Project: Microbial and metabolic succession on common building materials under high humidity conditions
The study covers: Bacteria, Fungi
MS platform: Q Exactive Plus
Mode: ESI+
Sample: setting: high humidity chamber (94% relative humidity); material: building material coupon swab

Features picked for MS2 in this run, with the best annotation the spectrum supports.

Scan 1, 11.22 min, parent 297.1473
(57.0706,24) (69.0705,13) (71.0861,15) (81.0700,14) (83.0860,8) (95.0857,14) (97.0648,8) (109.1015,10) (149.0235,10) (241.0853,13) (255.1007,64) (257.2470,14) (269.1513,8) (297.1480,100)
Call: The ion is C19H21O3+.
Fragment ions: 297.1480 C19H21O3+ precursor; 255.1007 C16H15O3+ (C3H6 lost); 241.0853 C15H13O3+ (C4H8 lost); 149.0235 C8H5O3+; 109.1015 C8H13+; 97.0648 C6H9O+; 95.0857 C7H11+; 83.0860 C6H11+; 81.0700 C6H9+; 71.0861 C5H11+; 69.0705 C5H9+; 57.0706 C4H9+

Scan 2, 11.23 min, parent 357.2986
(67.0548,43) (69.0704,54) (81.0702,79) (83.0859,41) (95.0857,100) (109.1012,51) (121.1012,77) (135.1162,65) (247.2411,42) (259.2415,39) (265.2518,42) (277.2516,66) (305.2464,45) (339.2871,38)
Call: Lipid MG 18:1 (C21H40O4, [M+H]+); chains and positions are not fixed.
Fragment ions: 305.2464 C20H33O2+ (CH8O2 lost); 277.2516 C19H33O+ (C2H8O3 lost); 265.2518 C18H33O+ (C3H8O3 lost); 259.2415 C19H31+ (C2H10O4 lost); 247.2411 C18H31+; 135.1162 C10H15+; 121.1012 C9H13+; 109.1012 C8H13+; 95.0857 C7H11+; 83.0859 C6H11+; 81.0702 C6H9+; 69.0704 C5H9+; 67.0548 C5H7+

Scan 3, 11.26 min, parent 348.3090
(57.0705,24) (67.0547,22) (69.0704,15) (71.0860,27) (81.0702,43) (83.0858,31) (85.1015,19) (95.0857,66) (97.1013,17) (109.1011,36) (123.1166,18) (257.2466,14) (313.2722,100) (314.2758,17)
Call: [M+NH4]+ of C19H38O4. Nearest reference: MG 16:0; the fit is partial. Belongs to monoacylglycerol.
Fragment ions: 313.2722 C19H37O3+ (H2O + NH3 lost); 257.2466 C16H33O2+ (C3H9NO2 lost); 123.1166 C9H15+; 109.1011 C8H13+; 97.1013 C7H13+; 95.0857 C7H11+; 85.1015 C6H13+; 83.0858 C6H11+; 81.0702 C6H9+; 71.0860 C5H11+

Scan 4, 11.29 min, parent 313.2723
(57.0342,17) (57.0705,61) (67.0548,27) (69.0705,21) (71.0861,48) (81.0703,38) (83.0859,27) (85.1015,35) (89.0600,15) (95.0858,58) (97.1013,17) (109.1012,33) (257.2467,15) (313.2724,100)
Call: The ion is C19H37O3+. Class: Glycerolipids.
Fragment ions: 313.2724 C19H37O3+ precursor; 257.2467 C16H33O2+ (C3H4O lost); 109.1012 C8H13+; 97.1013 C7H13+; 95.0858 C7H11+; 85.1015 C6H13+; 83.0859 C6H11+; 81.0703 C6H9+; 71.0861 C5H11+; 69.0705 C5H9+; 67.0548 C5H7+; 57.0705 C4H9+; 57.0342 C3H5O+

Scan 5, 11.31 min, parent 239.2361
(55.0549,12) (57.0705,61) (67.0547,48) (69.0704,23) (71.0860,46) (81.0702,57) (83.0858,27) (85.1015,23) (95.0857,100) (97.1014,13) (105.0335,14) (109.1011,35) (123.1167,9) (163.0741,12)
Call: The ion is C16H31O+. Class: Fatty Acyls.
Fragment ions: 123.1167 C9H15+; 109.1011 C8H13+; 97.1014 C7H13+; 95.0857 C7H11+; 85.1015 C6H13+; 83.0858 C6H11+; 81.0702 C6H9+; 71.0860 C5H11+; 69.0704 C5H9+; 67.0547 C5H7+; 57.0705 C4H9+; 55.0549 C4H7+
